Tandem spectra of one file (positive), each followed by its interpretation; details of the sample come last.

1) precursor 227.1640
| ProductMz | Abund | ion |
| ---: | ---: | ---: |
| 81.0704 | 33 | C6H9+ |
| 83.0860 | 27 | C6H11+ |
| 85.0653 | 20 | C5H9O+ |
| 93.0703 | 36 | C7H9+ |
| 95.0859 | 41 | C7H11+ |
| 97.0653 | 20 | C6H9O+ |
| 97.1027 | 21 |  |
| 99.0445 | 97 | C5H7O2+ |
| 99.0809 | 29 | C6H11O+ |
| 107.0858 | 51 | C8H11+ |
| 109.0663 | 21 |  |
| 109.1015 | 97 | C8H13+ |
| 111.0807 | 37 | C7H11O+ |
| 119.0858 | 20 | C9H11+ |
| 121.1013 | 31 |  |
| 123.0806 | 87 |  |
| 123.1170 | 20 | C9H15+ |
| 125.0978 | 50 |  |
| 127.1134 | 29 |  |
| 133.1013 | 43 |  |
| 135.0806 | 26 |  |
| 139.0753 | 38 | C8H11O2+ loss of C5H12O |
| 141.0910 | 22 | C8H13O2+ loss of C5H10O |
| 149.1323 | 42 | C11H17+ loss of C2H6O3 |
| 151.1117 | 64 | C10H15O+ loss of C3H8O2 |
| 153.0930 | 33 |  |
| 157.0881 | 21 |  |
| 167.0702 | 55 |  |
| 167.1069 | 18 | C10H15O2+ loss of C3H8O |
| 167.1430 | 53 | C11H19O+ loss of C2H4O2 |
| 173.1349 | 28 |  |
| 177.0547 | 20 |  |
| 191.1095 | 19 |  |
| 191.1430 | 40 | C13H19O+ loss of 2 H2O |
| 209.1534 | 100 | C13H21O2+ loss of H2O |
| 227.1673 | 21 | C13H23O3+ precursor |
Best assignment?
The ion is C13H23O3+. Estimated probability 1.00. RT = 3.9 min

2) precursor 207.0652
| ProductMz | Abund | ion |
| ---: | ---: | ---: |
| 84.9602 | 11 |  |
| 91.0547 | 12 | C7H7+ |
| 93.0340 | 6 | C6H5O+ |
| 93.0704 | 7 | C7H9+ |
| 95.0495 | 6 | C6H7O+ |
| 103.0557 | 4 |  |
| 105.0703 | 3 | C8H9+ |
| 106.0416 | 12 | C7H6O+• |
| 107.0858 | 3 | C8H11+ loss of C3O4 |
| 109.0651 | 3 | C7H9O+ loss of C4H2O3 |
| 119.0493 | 21 | C8H7O+ loss of C3H4O3 |
| 121.0649 | 20 | C8H9O+ loss of C3H2O3 |
| 123.0443 | 4 | C7H7O2+ loss of C4H4O2 |
| 123.0805 | 6 |  |
| 125.0598 | 6 | C7H9O2+ loss of C4H2O2 |
| 133.0649 | 4 | C9H9O+ loss of C2H2O3 |
| 133.1011 | 3 |  |
| 136.0520 | 7 | C8H8O2+• |
| 137.0600 | 3 | C8H9O2+ loss of C3H2O2 |
| 143.9969 | 5 |  |
| 147.0440 | 24 | C9H7O2+ loss of C2H4O2 |
| 149.0234 | 4 | C8H5O3+ loss of C3H6O |
| 149.0597 | 29 | C9H9O2+ loss of C2H2O2 |
| 149.0961 | 5 |  |
| 151.0753 | 18 | C9H11O2+ loss of C2O2 |
| 153.0909 | 6 |  |
| 163.0392 | 3 | C9H7O3+ loss of C2H4O |
| 164.0467 | 26 | C9H8O3+• |
| 165.0532 | 3 |  |
| 174.0311 | 5 | C10H6O3+• |
| 177.0546 | 14 | C10H9O3+ loss of CH2O |
| 179.0702 | 34 | C10H11O3+ loss of CO |
| 180.0736 | 4 |  |
| 181.0860 | 6 |  |
| 192.0416 | 12 | C10H8O4+• |
| 207.0651 | 100 | C11H11O4+ precursor |
Best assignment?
The ion is C11H11O4+. Estimated probability 1.00. RT = 3.9 min

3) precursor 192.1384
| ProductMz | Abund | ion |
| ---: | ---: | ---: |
| 91.0546 | 5 | C7H7+ |
| 93.0703 | 6 | C7H9+ loss of C5H9NO |
| 100.0761 | 7 | C5H10NO+ loss of C7H8 |
| 105.0702 | 14 | C8H9+ loss of C4H9NO |
| 107.0859 | 4 | C8H11+ loss of C4H7NO |
| 119.0494 | 100 | C8H7O+ loss of C4H11N |
| 120.0526 | 10 |  |
| 133.0649 | 20 | C9H9O+ loss of C3H9N |
| 133.1012 | 10 |  |
| 135.0441 | 5 |  |
| 135.1169 | 9 | C10H15+ loss of C2H3NO |
| 147.1168 | 9 | C11H15+ loss of CH3NO |
| 161.0596 | 28 |  |
| 175.1481 | 4 |  |
| 192.1382 | 90 | C12H18NO+ precursor |
What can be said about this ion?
The ion is C12H18NO+. Estimated probability 1.00. RT = 3.9 min

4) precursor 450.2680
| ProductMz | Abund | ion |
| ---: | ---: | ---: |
| 81.0705 | 4 | C6H9+ |
| 83.0861 | 7 | C6H11+ |
| 97.1016 | 29 | C7H13+ |
| 99.0445 | 5 | C5H7O2+ |
| 107.0858 | 12 | C8H11+ |
| 125.0962 | 53 |  |
| 126.0994 | 5 |  |
| 135.0805 | 7 |  |
| 143.1068 | 5 | C8H15O2+ |
| 153.0910 | 7 | C9H13O2+ |
| 165.0905 | 4 | C10H13O2+ |
| 171.1015 | 14 | C9H15O3+ |
| 189.1120 | 60 | C9H17O4+ |
| 190.1155 | 8 |  |
| 227.1276 | 79 | C12H19O4+ |
| 228.1309 | 12 |  |
| 245.1382 | 100 | C12H21O5+ |
| 246.1415 | 15 |  |
| 249.1467 | 4 |  |
| 309.1672 | 5 |  |
| 397.2219 | 16 | C21H33O7+ loss of 2 H2O + NH3 |
| 398.2254 | 5 |  |
| 415.2325 | 36 | C21H35O8+ loss of H2O + NH3 |
| 416.2358 | 11 |  |
| 419.2404 | 6 |  |
| 433.2574 | 5 |  |
What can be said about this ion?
Ion formula probably C21H40NO9+. RT = 4.0 min

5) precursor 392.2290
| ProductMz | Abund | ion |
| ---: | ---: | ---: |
| 81.0705 | 4 | C6H9+ |
| 83.0497 | 8 | C5H7O+ |
| 83.0861 | 49 | C6H11+ |
| 95.0860 | 4 | C7H11+ |
| 99.0444 | 6 | C5H7O2+ |
| 101.0601 | 41 | C5H9O2+ |
| 101.0965 | 8 | C6H13O+ |
| 107.0857 | 5 | C8H11+ |
| 109.0650 | 5 | C7H9O+ |
| 111.0443 | 71 | C6H7O2+ |
| 112.0478 | 5 |  |
| 123.0806 | 4 |  |
| 125.0961 | 6 |  |
| 127.0755 | 5 | C7H11O2+ |
| 129.0547 | 82 | C6H9O3+ |
| 130.0581 | 6 |  |
| 141.0909 | 16 | C8H13O2+ |
| 147.0652 | 64 | C6H11O4+ |
| 148.0683 | 5 |  |
| 149.0233 | 88 | C8H5O3+ |
| 149.0962 | 4 | C10H13O+ |
| 150.0266 | 15 |  |
| 167.0337 | 8 | C8H7O4+ |
| 193.1221 | 6 | C12H17O2+ |
| 211.1327 | 55 | C12H19O3+ |
| 212.1361 | 9 |  |
| 229.1433 | 100 | C12H21O4+ |
| 230.1467 | 16 |  |
| 247.1532 | 8 |  |
| 339.1797 | 13 | C18H27O6+ loss of 2 H2O + NH3 |
| 357.1906 | 23 | C18H29O7+ loss of H2O + NH3 |
| 358.1948 | 7 |  |
Annotation?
C18H34NO8+; most likely C18H30O8 as [M+NH4]+. No structure assigned. Estimated probability 1.00. RT = 4.0 min.
Candidates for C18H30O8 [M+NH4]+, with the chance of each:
- 6-[6-(5-carboxypentanoyloxy)hexoxy]-6-oxohexanoic acid, O=C(O)CCCCC(=O)OCCCCCCOC(=O)CCCCC(=O)O, p=0.16
- 6-[4-(5-carboxypentanoyloxy)hexoxy]-6-oxohexanoic acid, CCC(CCCOC(=O)CCCCC(=O)O)OC(=O)CCCCC(=O)O, p=0.04
- CC(CCCOC(=O)CCCCC(=O)O)COC(=O)CCCCC(=O)O, p=0.04
- 6-[5-(5-carboxypentanoyloxy)hexoxy]-6-oxohexanoic acid, CC(CCCCOC(=O)CCCCC(=O)O)OC(=O)CCCCC(=O)O, p=0.04
- CC(CCOC(=O)CCCCC(=O)O)CCOC(=O)CCCCC(=O)O, p=0.03
- not listed, p=0.69

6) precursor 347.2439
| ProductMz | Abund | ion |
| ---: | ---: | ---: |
| 81.0705 | 10 | C6H9+ |
| 83.0497 | 11 | C5H7O+ |
| 83.0861 | 100 | C6H11+ |
| 84.0895 | 6 |  |
| 85.0662 | 5 |  |
| 93.0704 | 7 | C7H9+ |
| 95.0505 | 5 |  |
| 95.0871 | 7 |  |
| 97.0653 | 5 | C6H9O+ |
| 99.0444 | 8 | C5H7O2+ |
| 99.0819 | 5 |  |
| 101.0601 | 51 | C5H9O2+ |
| 101.0965 | 13 | C6H13O+ |
| 105.0714 | 5 |  |
| 107.0858 | 7 | C8H11+ |
| 109.0653 | 6 | C7H9O+ |
| 111.0444 | 71 | C6H7O2+ |
| 111.0820 | 5 |  |
| 112.0490 | 5 |  |
| 121.1030 | 5 |  |
| 123.0808 | 7 |  |
| 125.0978 | 5 |  |
| 129.0547 | 85 | C6H9O3+ |
| 130.0597 | 5 |  |
| 135.0805 | 5 |  |
| 137.0979 | 5 |  |
| 141.0929 | 21 |  |
| 147.0651 | 88 | C6H11O4+ |
| 147.1187 | 5 |  |
| 148.0705 | 7 |  |
| 149.0982 | 5 |  |
| 193.1253 | 8 |  |
| 211.1326 | 57 |  |
| 212.1366 | 10 |  |
| 229.1433 | 46 | C12H21O4+ |
| 230.1504 | 8 |  |
Identity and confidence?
C18H35O6+; most likely C18H34O6 as [M+H]+. No structure assigned. Class: Fatty Acyls. Estimated probability 0.97. RT = 4.0 min.
Candidates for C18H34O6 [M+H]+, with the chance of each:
- bis(6-hydroxyhexyl) hexanedioate, O=C(CCCCC(=O)OCCCCCCO)OCCCCCCO, p=0.21
- not listed, p=0.79

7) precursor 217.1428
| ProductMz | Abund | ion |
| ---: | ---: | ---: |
| 79.0548 | 8 | C6H7+ |
| 81.0704 | 7 | C6H9+ |
| 83.0861 | 22 | C6H11+ |
| 93.0703 | 10 | C7H9+ |
| 97.1016 | 79 | C7H13+ |
| 98.1048 | 7 |  |
| 107.0858 | 38 | C8H11+ |
| 108.0891 | 4 |  |
| 125.0962 | 100 |  |
| 126.0996 | 11 |  |
| 135.0804 | 27 |  |
| 143.1066 | 5 | C8H15O2+ loss of C3H6O2 |
| 153.0910 | 24 | C9H13O2+ loss of C2H8O2 |
| 171.1016 | 7 | C9H15O3+ loss of C2H6O |
| 171.1379 | 9 | C10H19O2+ loss of CH2O2 |
| 177.0909 | 8 |  |
| 189.1116 | 5 | C9H17O4+ loss of C2H4 |
| 217.1428 | 40 | C11H21O4+ precursor |
Annotation?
The ion is C11H21O4+. May be an in-source fragment. Estimated probability 1.00. RT = 4.0 min

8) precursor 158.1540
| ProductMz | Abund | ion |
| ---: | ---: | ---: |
| 102.0917 | 34 | C5H12NO+ loss of C4H8 |
| 103.0950 | 2 |  |
| 158.1539 | 100 | C9H20NO+ precursor |
Which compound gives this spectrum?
C9H20NO+; most likely C9H19NO as [M+H]+. No structure assigned. Estimated probability 0.94. RT = 4.1 min

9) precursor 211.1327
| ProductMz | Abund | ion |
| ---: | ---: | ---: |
| 79.0549 | 29 | C6H7+ |
| 81.0340 | 100 | C5H5O+ |
| 81.0705 | 46 | C6H9+ |
| 83.0497 | 39 | C5H7O+ |
| 83.0861 | 55 | C6H11+ |
| 85.0653 | 40 | C5H9O+ |
| 91.0547 | 32 | C7H7+ |
| 93.0703 | 38 | C7H9+ |
| 95.0496 | 51 | C6H7O+ |
| 95.0859 | 39 | C7H11+ |
| 99.0444 | 61 | C5H7O2+ |
| 101.0602 | 18 | C5H9O2+ |
| 105.0350 | 35 |  |
| 105.0702 | 36 | C8H9+ |
| 107.0859 | 42 | C8H11+ |
| 109.0664 | 22 |  |
| 109.1014 | 22 | C8H13+ |
| 111.0807 | 30 | C7H11O+ |
| 113.0601 | 23 | C6H9O2+ loss of C6H10O |
| 119.0858 | 41 | C9H11+ loss of C3H8O3 |
| 121.1016 | 26 |  |
| 129.0700 | 18 | C10H9+ loss of C2H10O3 |
| 131.0856 | 21 | C10H11+ loss of C2H8O3 |
| 133.1012 | 55 |  |
| 135.1169 | 23 | C10H15+ loss of C2H4O3 |
| 147.1168 | 43 | C11H15+ loss of CH2O2 + H2O |
| 149.0597 | 61 | C9H9O2+ loss of C3H10O |
| 149.0981 | 21 |  |
| 151.1118 | 17 | C10H15O+ loss of C2H4O2 |
| 153.0910 | 59 | C9H13O2+ loss of C3H6O |
| 157.1033 | 36 |  |
| 167.0727 | 18 |  |
| 167.1067 | 15 | C10H15O2+ loss of C2H4O |
| 175.1143 | 48 |  |
| 193.1222 | 94 | C12H17O2+ loss of H2O |
| 211.1360 | 46 |  |
What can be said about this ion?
The ion is C12H19O3+. Estimated probability 1.00. RT = 4.1 min

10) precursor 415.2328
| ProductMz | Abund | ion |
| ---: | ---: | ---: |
| 79.0549 | 7 | C6H7+ |
| 81.0705 | 9 | C6H9+ |
| 83.0861 | 23 | C6H11+ |
| 93.0703 | 9 | C7H9+ |
| 95.0860 | 4 | C7H11+ |
| 97.1016 | 79 | C7H13+ |
| 98.1050 | 7 |  |
| 99.0445 | 12 | C5H7O2+ |
| 107.0859 | 23 | C8H11+ |
| 109.1016 | 5 | C8H13+ |
| 111.0808 | 6 | C7H11O+ |
| 123.0805 | 5 |  |
| 125.0963 | 100 |  |
| 126.0996 | 9 |  |
| 135.0804 | 9 |  |
| 143.1064 | 7 | C8H15O2+ |
| 153.0910 | 10 | C9H13O2+ |
| 167.0703 | 23 | C9H11O3+ |
| 171.1014 | 13 | C9H15O3+ |
| 173.0599 | 4 | C11H9O2+ |
| 181.0495 | 13 | C9H9O4+ |
| 189.1121 | 77 | C9H17O4+ |
| 190.1157 | 9 |  |
| 191.0702 | 6 | C11H11O3+ |
| 227.1276 | 48 | C12H19O4+ |
| 228.1309 | 8 |  |
| 397.2218 | 12 | C21H33O7+ loss of H2O |
| 415.2332 | 55 | C21H35O8+ precursor |
Best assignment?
The ion is C21H35O8+. Estimated probability 0.94. RT = 4.1 min

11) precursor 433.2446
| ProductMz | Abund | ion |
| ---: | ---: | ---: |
| 79.0550 | 5 | C6H7+ |
| 81.0705 | 7 | C6H9+ |
| 83.0861 | 15 | C6H11+ |
| 89.0603 | 5 | C4H9O2+ |
| 93.0703 | 7 | C7H9+ |
| 95.0860 | 6 | C7H11+ |
| 97.1016 | 44 | C7H13+ |
| 99.0456 | 6 |  |
| 107.0859 | 16 | C8H11+ |
| 109.0665 | 4 |  |
| 109.1015 | 8 | C8H13+ |
| 111.0808 | 6 | C7H11O+ |
| 123.0809 | 7 |  |
| 123.1170 | 5 | C9H15+ |
| 125.0963 | 66 |  |
| 126.0998 | 8 |  |
| 135.0805 | 10 |  |
| 143.1085 | 6 |  |
| 153.0909 | 9 | C9H13O2+ |
| 171.1018 | 12 | C9H15O3+ |
| 189.1121 | 63 | C9H17O4+ |
| 190.1154 | 8 |  |
| 227.1277 | 100 | C12H19O4+ |
| 228.1310 | 17 |  |
| 245.1382 | 47 | C12H21O5+ |
| 246.1461 | 6 |  |
| 397.2215 | 20 | C21H33O7+ loss of 2 H2O |
| 398.2257 | 7 |  |
| 415.2329 | 43 | C21H35O8+ loss of H2O |
| 416.2369 | 15 |  |
Best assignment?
Ion formula probably C21H37O9+. RT = 4.1 min

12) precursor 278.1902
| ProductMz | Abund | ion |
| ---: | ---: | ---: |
| 79.0556 | 3 |  |
| 81.0705 | 10 | C6H9+ |
| 84.0821 | 7 |  |
| 91.0547 | 26 | C7H7+ |
| 93.0703 | 6 | C7H9+ |
| 95.0506 | 3 |  |
| 95.0870 | 7 |  |
| 99.0456 | 3 |  |
| 99.0820 | 3 |  |
| 105.0702 | 24 | C8H9+ |
| 107.0871 | 6 |  |
| 109.0664 | 6 |  |
| 109.1015 | 5 | C8H13+ |
| 117.0701 | 21 | C9H9+ |
| 119.0858 | 4 | C9H11+ |
| 121.1013 | 6 |  |
| 125.0960 | 4 |  |
| 129.0715 | 3 |  |
| 133.1029 | 4 |  |
| 135.1185 | 3 |  |
| 147.1187 | 3 |  |
| 149.0234 | 13 |  |
| 151.1118 | 4 |  |
| 155.0855 | 7 | C12H11+ |
| 159.1193 | 3 |  |
| 163.1140 | 3 |  |
| 175.1142 | 3 |  |
| 179.0880 | 3 |  |
| 191.0854 | 12 | C15H11+ loss of C5H13N |
| 205.1021 | 4 | C16H13+ loss of C4H11N |
| 218.1091 | 6 | C17H14+• |
| 219.0604 | 10 |  |
| 233.1324 | 39 | C18H17+ loss of C2H7N |
| 234.1355 | 9 |  |
| 261.1844 | 4 |  |
| 278.1901 | 100 | C20H24N+ precursor |
Which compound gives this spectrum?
The ion is C20H24N+. Class: Dibenzocycloheptenes. Estimated probability 1.00. RT = 4.2 min

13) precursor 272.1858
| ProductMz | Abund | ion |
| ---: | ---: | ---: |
| 109.1015 | 8 | C8H13+ |
| 139.0753 | 6 | C8H11O2+ |
| 149.1324 | 4 | C11H17+ |
| 151.1481 | 5 | C11H19+ |
| 195.1379 | 100 | C12H19O2+ loss of C2H7NO2 |
| 196.1413 | 16 |  |
| 255.1588 | 56 | C14H23O4+ loss of NH3 |
| 256.1621 | 11 |  |
Best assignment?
The ion is C14H26NO4+. Estimated probability 1.00. RT = 4.2 min

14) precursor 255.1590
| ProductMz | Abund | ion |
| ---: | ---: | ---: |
| 81.0704 | 5 | C6H9+ |
| 83.0861 | 4 | C6H11+ |
| 95.0860 | 9 | C7H11+ |
| 107.0858 | 5 | C8H11+ |
| 109.1015 | 18 | C8H13+ |
| 125.0963 | 5 |  |
| 137.0961 | 7 | C9H13O+ |
| 139.0753 | 12 | C8H11O2+ |
| 149.1345 | 11 |  |
| 151.1481 | 11 | C11H19+ |
| 167.1429 | 9 | C11H19O+ loss of C3H4O3 |
| 191.1431 | 4 | C13H19O+ loss of CH2O2 + H2O |
| 193.1586 | 5 | C13H21O+ loss of CH2O3 |
| 195.1378 | 100 | C12H19O2+ loss of C2H4O2 |
| 196.1413 | 17 |  |
| 255.1585 | 12 | C14H23O4+ precursor |
What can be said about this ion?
The ion is C14H23O4+. Estimated probability 0.99. RT = 4.3 min

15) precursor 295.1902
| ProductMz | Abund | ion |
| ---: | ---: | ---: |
| 81.0704 | 63 | C6H9+ |
| 83.0860 | 25 | C6H11+ |
| 85.0661 | 20 |  |
| 93.0703 | 43 | C7H9+ |
| 95.0860 | 67 | C7H11+ |
| 97.0652 | 26 | C6H9O+ |
| 99.0444 | 32 | C5H7O2+ |
| 99.0808 | 36 | C6H11O+ |
| 105.0714 | 21 |  |
| 107.0858 | 52 | C8H11+ |
| 109.0651 | 32 | C7H9O+ |
| 109.1015 | 47 | C8H13+ |
| 111.0820 | 25 |  |
| 119.0871 | 29 |  |
| 121.1028 | 55 |  |
| 123.0806 | 31 |  |
| 123.1169 | 22 | C9H15+ |
| 125.0598 | 36 | C7H9O2+ |
| 125.0962 | 76 |  |
| 127.1118 | 34 | C8H15O+ |
| 133.0648 | 56 | C9H9O+ |
| 133.1011 | 24 |  |
| 135.0806 | 20 |  |
| 135.1185 | 35 |  |
| 137.0961 | 22 | C9H13O+ |
| 149.1324 | 32 | C11H17+ |
| 151.1118 | 20 | C10H15O+ |
| 155.1066 | 24 | C9H15O2+ |
| 159.1167 | 21 | C12H15+ |
| 163.1117 | 31 | C11H15O+ |
| 191.1065 | 25 | C12H15O2+ |
| 209.1171 | 100 | C12H17O3+ loss of C5H10O |
| 211.0751 | 50 |  |
| 277.1847 | 25 |  |
| 277.2206 | 64 |  |
| 278.2219 | 20 |  |
Best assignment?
C17H27O4+; most likely C17H26O4 as [M+H]+. No structure assigned. Estimated probability 0.80. RT = 4.4 min

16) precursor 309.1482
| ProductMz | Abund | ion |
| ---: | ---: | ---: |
| 91.0546 | 8 | C7H7+ |
| 103.0545 | 7 | C8H7+ |
| 105.0701 | 15 | C8H9+ |
| 107.0494 | 47 | C7H7O+ |
| 117.0699 | 7 | C9H9+ |
| 119.0493 | 7 | C8H7O+ |
| 121.0648 | 6 | C8H9O+ |
| 129.0699 | 6 | C10H9+ |
| 130.0414 | 7 | C9H6O+• |
| 131.0492 | 14 | C9H7O+ |
| 131.0855 | 8 | C10H11+ |
| 133.0647 | 50 | C9H9O+ |
| 137.0596 | 63 | C8H9O2+ |
| 147.0439 | 20 | C9H7O2+ |
| 147.0802 | 18 | C10H11O+ |
| 149.0596 | 9 | C9H9O2+ |
| 157.0647 | 12 | C11H9O+ |
| 157.1009 | 7 | C12H13+ |
| 161.0595 | 38 | C10H9O2+ |
| 162.0674 | 63 | C10H10O2+• |
| 163.0745 | 17 |  |
| 171.0802 | 9 | C12H11O+ |
| 175.0752 | 10 | C11H11O2+ |
| 185.0959 | 19 | C13H13O+ |
| 187.0751 | 6 | C12H11O2+ |
| 201.0908 | 7 | C13H13O2+ |
| 207.0802 | 11 | C15H11O+ |
| 229.0856 | 20 | C14H13O3+ loss of C6H8 |
| 235.0750 | 49 | C16H11O2+ loss of C4H10O |
| 236.0788 | 11 |  |
| 249.1269 | 13 | C18H17O+ loss of C2H4O2 |
| 255.1012 | 19 | C16H15O3+ loss of C4H6 |
| 267.1011 | 24 | C17H15O3+ loss of C3H6 |
| 268.1047 | 6 |  |
| 277.1218 | 22 | C19H17O2+ loss of CH4O |
| 309.1478 | 100 | C20H21O3+ precursor |
Identity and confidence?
The ion is C20H21O3+. Estimated probability 0.98. RT = 4.5 min

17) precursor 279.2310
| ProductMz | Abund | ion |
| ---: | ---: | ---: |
| 79.0548 | 25 | C6H7+ |
| 81.0705 | 100 | C6H9+ |
| 83.0498 | 28 | C5H7O+ |
| 83.0862 | 30 | C6H11+ |
| 91.0557 | 25 |  |
| 93.0704 | 58 | C7H9+ |
| 95.0860 | 95 | C7H11+ |
| 97.0653 | 28 | C6H9O+ |
| 97.1017 | 26 | C7H13+ |
| 99.0809 | 33 | C6H11O+ |
| 105.0703 | 36 | C8H9+ |
| 107.0859 | 58 | C8H11+ |
| 109.0651 | 40 | C7H9O+ |
| 109.1015 | 73 | C8H13+ |
| 111.0810 | 27 | C7H11O+ |
| 119.0859 | 39 | C9H11+ |
| 121.1013 | 47 |  |
| 123.0807 | 26 |  |
| 123.1185 | 33 |  |
| 125.0614 | 53 |  |
| 127.1118 | 45 |  |
| 133.0648 | 72 |  |
| 133.1030 | 37 |  |
| 135.1168 | 45 | C10H15+ |
| 137.0978 | 24 |  |
| 147.1168 | 29 | C11H15+ |
| 149.0234 | 64 |  |
| 149.0983 | 21 |  |
| 149.1327 | 28 | C11H17+ |
| 151.1117 | 21 | C10H15O+ |
| 159.1191 | 24 |  |
| 163.1120 | 25 | C11H15O+ |
| 165.0911 | 24 |  |
| 183.1021 | 22 |  |
| 261.1895 | 26 |  |
| 261.2254 | 23 |  |
What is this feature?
C18H30O2, [M+H]+: FA 18:3 or an isomer (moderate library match). Belongs to fatty acid. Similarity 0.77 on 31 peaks. RT = 4.6 min

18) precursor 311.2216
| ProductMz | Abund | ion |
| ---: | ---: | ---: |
| 79.0548 | 31 | C6H7+ |
| 81.0705 | 81 | C6H9+ |
| 83.0869 | 34 |  |
| 93.0714 | 78 |  |
| 95.0506 | 31 |  |
| 95.0860 | 100 | C7H11+ |
| 97.0653 | 35 | C6H9O+ |
| 97.1027 | 27 |  |
| 99.0445 | 91 | C5H7O2+ |
| 99.0807 | 36 | C6H11O+ |
| 105.0714 | 31 |  |
| 107.0860 | 57 | C8H11+ |
| 109.0664 | 27 |  |
| 109.1015 | 74 | C8H13+ |
| 111.0809 | 40 | C7H11O+ |
| 113.0965 | 29 | C7H13O+ |
| 119.0859 | 43 | C9H11+ |
| 121.1015 | 51 |  |
| 123.0806 | 44 |  |
| 123.1184 | 29 |  |
| 125.0963 | 55 |  |
| 127.1135 | 54 |  |
| 133.1030 | 51 |  |
| 135.1168 | 34 | C10H15+ |
| 137.0962 | 35 | C9H13O+ |
| 147.1167 | 27 | C11H15+ |
| 149.0980 | 31 |  |
| 149.1343 | 27 |  |
| 151.1139 | 34 |  |
| 155.1066 | 82 | C9H15O2+ |
| 165.1274 | 33 | C11H17O+ |
| 167.1069 | 28 | C10H15O2+ |
| 181.1224 | 28 | C11H17O2+ |
| 275.2005 | 57 | C18H27O2+ loss of 2 H2O |
| 293.2162 | 90 |  |
| 294.2476 | 27 |  |
Which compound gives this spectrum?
The ion is C18H31O4+. Estimated probability 1.00. RT = 4.7 min

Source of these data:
Organism or sample type: Homo sapiens
MS platform: Q Exactive
Study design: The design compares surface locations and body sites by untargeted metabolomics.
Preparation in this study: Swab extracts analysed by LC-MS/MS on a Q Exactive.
Material: skin swab
Area: right
Data set: MS Human habitat Group 3
